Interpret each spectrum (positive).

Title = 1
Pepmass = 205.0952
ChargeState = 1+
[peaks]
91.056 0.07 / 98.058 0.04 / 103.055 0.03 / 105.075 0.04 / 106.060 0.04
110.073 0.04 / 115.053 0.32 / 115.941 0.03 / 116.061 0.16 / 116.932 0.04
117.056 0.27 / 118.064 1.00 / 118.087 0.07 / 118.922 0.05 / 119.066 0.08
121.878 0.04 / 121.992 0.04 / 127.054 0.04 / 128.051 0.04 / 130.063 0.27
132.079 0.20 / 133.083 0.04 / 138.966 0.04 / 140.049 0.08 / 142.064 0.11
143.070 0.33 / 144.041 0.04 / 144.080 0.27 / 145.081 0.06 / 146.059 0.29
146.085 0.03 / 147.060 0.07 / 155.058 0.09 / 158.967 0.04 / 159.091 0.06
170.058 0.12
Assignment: Likely formula C11H12N2O2 ([M+H]+, ion C11H13N2O2+). Eluted at 1.0 min.
Assigned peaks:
- m/z 115.053 C9H7+ loss of C2H6N2O2
- m/z 116.061 C9H8+•
- m/z 117.056 C8H7N+•
- m/z 118.064 C8H8N+ loss of C3H5NO2
- m/z 127.054 C10H7+ loss of CH6N2O2
- m/z 140.049 C10H6N+ loss of CH7NO2
- m/z 142.064 C10H8N+ loss of CH5NO2
- m/z 144.080 C10H10N+ loss of CH3NO2
- m/z 146.059 C9H8NO+ loss of C2H5NO
- m/z 159.091 C10H11N2+ loss of CH2O2
- m/z 170.058 C11H8NO+ loss of H2O + NH3
Possible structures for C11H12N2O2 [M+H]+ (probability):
- Tryptophan, NC(Cc1c[nH]c2ccccc12)C(=O)O (0.30)
- other (0.70)

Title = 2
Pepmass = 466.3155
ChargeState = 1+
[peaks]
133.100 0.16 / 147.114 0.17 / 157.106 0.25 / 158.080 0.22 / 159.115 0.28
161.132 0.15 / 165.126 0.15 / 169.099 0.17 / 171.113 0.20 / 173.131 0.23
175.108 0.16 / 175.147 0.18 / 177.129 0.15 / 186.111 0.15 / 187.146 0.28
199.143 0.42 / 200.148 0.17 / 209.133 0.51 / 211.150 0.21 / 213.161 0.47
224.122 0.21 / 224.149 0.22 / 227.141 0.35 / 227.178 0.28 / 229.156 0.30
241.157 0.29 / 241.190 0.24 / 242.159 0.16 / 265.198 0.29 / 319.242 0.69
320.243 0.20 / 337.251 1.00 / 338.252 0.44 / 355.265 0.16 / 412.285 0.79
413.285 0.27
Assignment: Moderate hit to glycocholic acid, CC(CCC(=O)NCC(=O)O)C1CCC2C3C(O)CC4CC(O)CCC4(C)C3CC(O)C12C; C26H43NO6 as [M+H]+. The formula is firmer than the structure. Could also be glycohyocholic acid (CC(CCC(=O)NCC(=O)O)C1CCC2C3C(O)C(O)C4CC(O)CCC4(C)C3CCC12C). Eluted at 5.3 min.
Assigned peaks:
- m/z 133.100 C10H13+
- m/z 158.080 C7H12NO3+
- m/z 161.132 C12H17+
- m/z 173.131 C13H17+
- m/z 209.133 C16H17+
- m/z 227.141 C16H19O+
- m/z 227.178 C17H23+
- m/z 229.156 C16H21O+
- m/z 241.157 C17H21O+
- m/z 319.242 C24H31+
- m/z 337.251 C24H33O+
- m/z 412.285 C26H38NO3+ loss of 3 H2O

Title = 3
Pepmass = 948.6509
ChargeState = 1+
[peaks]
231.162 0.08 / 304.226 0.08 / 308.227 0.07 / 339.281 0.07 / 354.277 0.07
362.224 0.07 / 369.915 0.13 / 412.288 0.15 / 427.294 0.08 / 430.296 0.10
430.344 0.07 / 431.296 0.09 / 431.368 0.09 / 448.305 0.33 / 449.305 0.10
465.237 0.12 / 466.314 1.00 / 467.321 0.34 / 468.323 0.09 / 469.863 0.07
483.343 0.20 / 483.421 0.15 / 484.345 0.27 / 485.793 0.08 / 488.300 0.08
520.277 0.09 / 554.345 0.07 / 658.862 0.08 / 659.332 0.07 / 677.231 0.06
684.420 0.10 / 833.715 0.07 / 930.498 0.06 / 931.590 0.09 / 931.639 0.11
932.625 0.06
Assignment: The ion is C52H90N3O12+. This ion alone may not settle the call. Eluted at 5.3 min.
Assigned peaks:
- m/z 304.226 C19H30NO2+
- m/z 354.277 C24H36NO+
- m/z 412.288 C19H42NO8+
- m/z 427.294 C26H39N2O3+
- m/z 430.344 C31H44N+
- m/z 431.368 C32H47+
- m/z 448.305 C26H42NO5+
- m/z 449.305 C30H41O3+
- m/z 466.314 C26H44NO6+
- m/z 467.321 C23H47O9+
- m/z 483.421 C33H55O2+
- m/z 484.345 C23H50NO9+
- m/z 488.300 C28H42NO6+
- m/z 931.639 C52H89N3O11+•

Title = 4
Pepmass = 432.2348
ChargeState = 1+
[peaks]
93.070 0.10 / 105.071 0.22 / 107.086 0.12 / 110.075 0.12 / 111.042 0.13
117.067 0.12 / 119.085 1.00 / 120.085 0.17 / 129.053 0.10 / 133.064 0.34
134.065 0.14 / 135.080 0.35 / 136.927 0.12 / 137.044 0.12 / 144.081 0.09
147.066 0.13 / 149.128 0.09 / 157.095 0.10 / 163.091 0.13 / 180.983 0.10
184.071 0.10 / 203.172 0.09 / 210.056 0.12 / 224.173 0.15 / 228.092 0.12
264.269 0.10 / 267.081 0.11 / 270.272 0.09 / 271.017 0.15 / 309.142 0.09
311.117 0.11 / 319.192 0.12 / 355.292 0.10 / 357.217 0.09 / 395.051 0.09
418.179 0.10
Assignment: The ion is C24H34NO6+. Eluted at 6.0 min.
Assigned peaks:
- m/z 93.070 C7H9+
- m/z 107.086 C8H11+
- m/z 119.085 C9H11+
- m/z 133.064 C9H9O+
- m/z 135.080 C9H11O+
- m/z 137.044 C4H9O5+
- m/z 144.081 C10H10N+
- m/z 147.066 C9H9NO+•
- m/z 228.092 C18H12+•
- m/z 319.192 C22H25NO+•

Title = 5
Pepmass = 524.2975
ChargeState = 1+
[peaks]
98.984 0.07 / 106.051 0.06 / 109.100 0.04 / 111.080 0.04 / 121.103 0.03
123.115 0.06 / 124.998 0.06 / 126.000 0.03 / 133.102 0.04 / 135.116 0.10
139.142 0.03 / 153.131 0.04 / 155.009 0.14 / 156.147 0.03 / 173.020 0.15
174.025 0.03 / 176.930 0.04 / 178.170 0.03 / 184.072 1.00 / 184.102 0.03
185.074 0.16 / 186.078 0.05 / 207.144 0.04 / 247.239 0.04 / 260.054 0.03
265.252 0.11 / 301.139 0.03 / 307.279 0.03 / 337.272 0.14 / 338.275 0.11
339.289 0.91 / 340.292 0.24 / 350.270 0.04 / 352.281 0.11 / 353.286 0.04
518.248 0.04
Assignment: [M+H]+ of LPS 18:1, C24H46NO9P. Eluted at 6.4 min.
Assigned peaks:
- m/z 98.984 H4O4P+
- m/z 109.100 C8H13+
- m/z 123.115 C9H15+
- m/z 124.998 C2H6O4P+
- m/z 135.116 C10H15+
- m/z 155.009 C3H8O5P+
- m/z 173.020 C3H10O6P+
- m/z 265.252 C18H33O+
- m/z 337.272 C21H37O3+
- m/z 339.289 C21H39O3+
- m/z 350.270 C21H36NO3+
- m/z 352.281 C21H38NO3+

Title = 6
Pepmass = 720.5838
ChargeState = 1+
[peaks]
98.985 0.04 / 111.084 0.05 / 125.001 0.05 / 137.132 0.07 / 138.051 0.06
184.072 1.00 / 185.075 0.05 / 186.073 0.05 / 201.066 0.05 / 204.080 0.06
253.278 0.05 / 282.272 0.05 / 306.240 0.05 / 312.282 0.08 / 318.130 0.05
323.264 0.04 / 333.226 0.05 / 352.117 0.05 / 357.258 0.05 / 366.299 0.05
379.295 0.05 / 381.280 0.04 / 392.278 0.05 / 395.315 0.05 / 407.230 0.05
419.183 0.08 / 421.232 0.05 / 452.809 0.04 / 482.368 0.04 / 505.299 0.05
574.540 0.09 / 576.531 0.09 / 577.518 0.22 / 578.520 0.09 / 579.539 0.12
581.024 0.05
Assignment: ether phosphatidylcholine; PC O-32:0; C40H82NO7P; [M+H]+. Eluted at 7.4 min.
Assigned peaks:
- m/z 137.132 C10H17+
- m/z 201.066 C9H14O3P+
- m/z 306.240 C19H32NO2+
- m/z 366.299 C22H40NO3+
- m/z 379.295 C20H44O4P+
- m/z 381.280 C26H37O2+
- m/z 392.278 C23H38NO4+
- m/z 395.315 C24H43O4+
- m/z 576.531 C37H70NO3+
- m/z 577.518 C37H69O4+

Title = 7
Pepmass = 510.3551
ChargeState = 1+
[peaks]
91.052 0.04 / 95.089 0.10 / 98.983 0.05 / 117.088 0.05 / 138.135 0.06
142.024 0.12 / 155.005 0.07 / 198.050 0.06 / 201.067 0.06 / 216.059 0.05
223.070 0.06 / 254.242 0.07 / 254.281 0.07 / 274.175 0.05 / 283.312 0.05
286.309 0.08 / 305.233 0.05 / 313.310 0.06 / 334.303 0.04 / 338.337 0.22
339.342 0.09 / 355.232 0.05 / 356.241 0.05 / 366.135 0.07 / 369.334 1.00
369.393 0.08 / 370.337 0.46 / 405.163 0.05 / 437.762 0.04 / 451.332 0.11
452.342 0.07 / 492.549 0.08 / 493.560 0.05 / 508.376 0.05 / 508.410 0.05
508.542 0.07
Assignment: Level 3: LPE 20:0 | C25H52NO7P | [M+H]+. Eluted at 7.9 min.
Assigned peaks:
- m/z 98.983 H4O4P+
- m/z 201.067 C9H14O3P+
- m/z 286.309 C18H40NO+
- m/z 313.310 C20H41O2+
- m/z 369.334 C23H45O3+

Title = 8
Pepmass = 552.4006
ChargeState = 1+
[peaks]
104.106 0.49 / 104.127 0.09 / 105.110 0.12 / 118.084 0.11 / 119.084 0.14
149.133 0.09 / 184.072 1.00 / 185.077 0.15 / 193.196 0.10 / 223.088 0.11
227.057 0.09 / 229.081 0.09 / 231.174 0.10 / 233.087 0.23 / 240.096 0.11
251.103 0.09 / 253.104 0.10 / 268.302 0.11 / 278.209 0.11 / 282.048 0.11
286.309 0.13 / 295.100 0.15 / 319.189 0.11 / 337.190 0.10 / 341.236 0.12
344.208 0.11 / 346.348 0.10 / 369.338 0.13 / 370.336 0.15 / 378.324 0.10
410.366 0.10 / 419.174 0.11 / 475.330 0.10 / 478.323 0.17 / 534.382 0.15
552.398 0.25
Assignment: lysophosphatidylcholine; LPC 20:0; C28H58NO7P; [M+H]+. Eluted at 8.1 min.
Assigned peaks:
- m/z 104.106 C5H14NO+
- m/z 119.084 C9H11+
- m/z 149.133 C11H17+
- m/z 193.196 C14H25+
- m/z 231.174 C16H23O+
- m/z 251.103 C10H20O5P+
- m/z 278.209 C17H28NO2+
- m/z 286.309 C18H40NO+
- m/z 369.338 C26H43N+•
- m/z 552.398 C28H59NO7P+ precursor

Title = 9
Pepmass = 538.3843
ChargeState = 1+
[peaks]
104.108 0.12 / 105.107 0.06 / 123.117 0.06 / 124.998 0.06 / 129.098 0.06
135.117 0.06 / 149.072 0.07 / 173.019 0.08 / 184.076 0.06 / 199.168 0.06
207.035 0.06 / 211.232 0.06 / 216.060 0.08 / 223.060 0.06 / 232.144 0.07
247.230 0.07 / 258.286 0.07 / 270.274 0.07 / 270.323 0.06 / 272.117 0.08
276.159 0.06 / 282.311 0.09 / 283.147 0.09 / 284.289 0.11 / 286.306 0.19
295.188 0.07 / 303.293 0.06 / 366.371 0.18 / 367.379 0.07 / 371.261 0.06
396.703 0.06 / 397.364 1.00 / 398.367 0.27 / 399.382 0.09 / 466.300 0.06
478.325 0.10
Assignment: The ion is C27H57NO7P+. Class: Glycerophospholipids. Eluted at 8.3 min.
Assigned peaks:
- m/z 123.117 C9H15+
- m/z 135.117 C10H15+
- m/z 199.168 C12H23O2+
- m/z 276.159 C16H22NO3+
- m/z 295.188 C17H27O4+
- m/z 366.371 C24H48NO+
- m/z 397.364 C25H49O3+
- m/z 399.382 C25H51O3+
- m/z 478.325 C24H49NO6P+ loss of C3H8O

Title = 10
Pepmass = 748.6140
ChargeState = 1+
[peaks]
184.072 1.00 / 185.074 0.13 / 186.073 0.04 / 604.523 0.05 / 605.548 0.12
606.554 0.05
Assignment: Lipid: PC O-34:0 (C42H86NO7P, [M+H]+). Eluted at 8.8 min.
Assigned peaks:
- m/z 605.548 C39H73O4+

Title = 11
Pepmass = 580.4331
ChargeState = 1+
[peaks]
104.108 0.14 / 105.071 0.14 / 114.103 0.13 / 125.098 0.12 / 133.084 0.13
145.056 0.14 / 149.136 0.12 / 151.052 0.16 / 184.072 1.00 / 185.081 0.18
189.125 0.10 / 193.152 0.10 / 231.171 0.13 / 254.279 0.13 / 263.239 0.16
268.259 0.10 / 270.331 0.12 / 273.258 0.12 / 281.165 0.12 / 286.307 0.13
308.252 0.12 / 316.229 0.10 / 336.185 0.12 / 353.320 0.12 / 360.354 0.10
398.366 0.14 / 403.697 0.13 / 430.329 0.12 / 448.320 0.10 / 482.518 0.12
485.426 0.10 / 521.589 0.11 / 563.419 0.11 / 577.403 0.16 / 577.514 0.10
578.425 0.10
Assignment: Fragments are those of a lysophosphatidylcholine. Mass fits LPC 22:0, C30H62NO7P, as [M+H]+. The spectrum gives chain length, not branching or attachment site. Eluted at 8.8 min.
Assigned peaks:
- m/z 104.108 C5H14NO+
- m/z 151.052 C5H12O3P+
- m/z 185.081 C9H13O4+
- m/z 189.125 C13H17O+
- m/z 273.258 C20H33+
- m/z 430.329 C27H44NO3+

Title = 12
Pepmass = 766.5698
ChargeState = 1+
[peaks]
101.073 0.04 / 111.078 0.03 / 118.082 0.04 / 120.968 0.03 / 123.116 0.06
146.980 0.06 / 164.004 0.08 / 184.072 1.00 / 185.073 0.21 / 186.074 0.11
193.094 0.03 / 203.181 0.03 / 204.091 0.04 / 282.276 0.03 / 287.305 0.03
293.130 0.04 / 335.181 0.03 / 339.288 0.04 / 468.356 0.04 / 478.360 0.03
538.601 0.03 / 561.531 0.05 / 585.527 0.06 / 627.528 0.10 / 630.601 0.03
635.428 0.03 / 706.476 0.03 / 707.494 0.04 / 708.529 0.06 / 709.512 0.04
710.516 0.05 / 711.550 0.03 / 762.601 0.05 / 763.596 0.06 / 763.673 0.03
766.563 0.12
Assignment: The ion is C44H81NO7P+. Class: Glycerophospholipids. Eluted at 9.3 min.
Assigned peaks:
- m/z 123.116 C9H15+
- m/z 339.288 C21H39O3+
- m/z 561.531 C34H74O3P+
- m/z 707.494 C41H72O7P+ loss of C3H9N
- m/z 708.529 C41H75NO6P+ loss of C3H6O
- m/z 709.512 C41H74O7P+ loss of C3H7N
- m/z 766.563 C44H81NO7P+ precursor

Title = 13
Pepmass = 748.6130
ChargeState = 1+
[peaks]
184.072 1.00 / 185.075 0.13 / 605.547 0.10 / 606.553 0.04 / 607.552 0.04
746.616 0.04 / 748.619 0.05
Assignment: ether phosphatidylcholine; PC O-34:0; C42H86NO7P; [M+H]+. Only the total of carbons and double bonds is known. Eluted at 9.3 min.
Assigned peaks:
- m/z 605.547 C39H73O4+
- m/z 748.619 C42H87NO7P+ precursor

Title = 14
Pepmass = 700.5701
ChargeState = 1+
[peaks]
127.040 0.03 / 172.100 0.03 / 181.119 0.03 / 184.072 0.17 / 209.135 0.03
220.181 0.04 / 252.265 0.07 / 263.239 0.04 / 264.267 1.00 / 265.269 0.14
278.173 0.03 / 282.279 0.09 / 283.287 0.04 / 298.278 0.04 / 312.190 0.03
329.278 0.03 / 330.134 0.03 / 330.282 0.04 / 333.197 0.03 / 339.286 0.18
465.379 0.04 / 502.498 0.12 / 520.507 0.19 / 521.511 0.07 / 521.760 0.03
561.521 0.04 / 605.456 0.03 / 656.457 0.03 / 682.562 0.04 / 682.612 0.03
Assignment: Head-group and chain ions give hexosylceramide: HexCer 18:1;O2/16:0, C40H77NO8, [M+H]+. Double-bond positions are not determined. Eluted at 10.2 min.
Assigned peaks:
- m/z 264.267 C18H34N+
- m/z 282.279 C18H36NO+
- m/z 339.286 C21H39O3+
- m/z 502.498 C34H64NO+
- m/z 520.507 C34H66NO2+

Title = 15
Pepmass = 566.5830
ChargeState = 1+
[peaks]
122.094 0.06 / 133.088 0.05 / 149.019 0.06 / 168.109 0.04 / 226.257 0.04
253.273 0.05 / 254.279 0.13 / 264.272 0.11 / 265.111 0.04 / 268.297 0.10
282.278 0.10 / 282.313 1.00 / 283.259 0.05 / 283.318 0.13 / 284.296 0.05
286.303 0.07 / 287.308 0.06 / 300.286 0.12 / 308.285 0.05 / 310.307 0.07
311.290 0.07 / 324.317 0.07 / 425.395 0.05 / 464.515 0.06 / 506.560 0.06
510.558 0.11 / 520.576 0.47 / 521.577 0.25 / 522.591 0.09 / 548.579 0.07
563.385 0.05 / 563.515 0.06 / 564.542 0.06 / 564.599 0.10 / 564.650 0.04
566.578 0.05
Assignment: The ion is C37H76NO2+. Eluted at 11.9 min.
Assigned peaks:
- m/z 282.278 C18H36NO+
- m/z 282.313 C19H40N+
- m/z 284.296 C18H38NO+
- m/z 464.515 C32H66N+
- m/z 510.558 C34H72NO+ loss of C3H4O
- m/z 520.576 C36H74N+ loss of CH2O2

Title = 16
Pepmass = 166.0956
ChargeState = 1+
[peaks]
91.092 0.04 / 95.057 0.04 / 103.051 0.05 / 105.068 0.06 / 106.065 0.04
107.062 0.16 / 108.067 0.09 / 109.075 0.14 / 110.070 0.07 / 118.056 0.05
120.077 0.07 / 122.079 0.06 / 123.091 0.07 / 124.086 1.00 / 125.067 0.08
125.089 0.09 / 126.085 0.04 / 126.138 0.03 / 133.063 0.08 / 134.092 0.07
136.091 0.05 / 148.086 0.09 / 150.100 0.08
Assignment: Likely formula C8H11N3O ([M+H]+, ion C8H12N3O+). Eluted at 12.8 min.
Assigned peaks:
- m/z 106.065 C7H8N+ loss of CH4N2O
- m/z 109.075 C6H9N2+ loss of C2H3NO
- m/z 110.070 C5H8N3+ loss of C3H4O
- m/z 123.091 C7H11N2+ loss of HNCO
- m/z 124.086 C6H10N3+ loss of C2H2O
- m/z 148.086 C8H10N3+ loss of H2O
Possible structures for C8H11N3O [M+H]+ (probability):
- N-(4,6-dimethylpyrimidin-2-yl)acetamide, CC(=O)Nc1nc(C)cc(C)n1 (0.18)
- other (0.82)

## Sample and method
Species: Homo sapiens
Instrument: maXis
Sample metadata: clinical group: cystic fibrosis; material: cystic fibrosis sputum; treatment: culture in medium at set pH; dose: pH 5
Study: WinCF pH Experiment Dec 2015
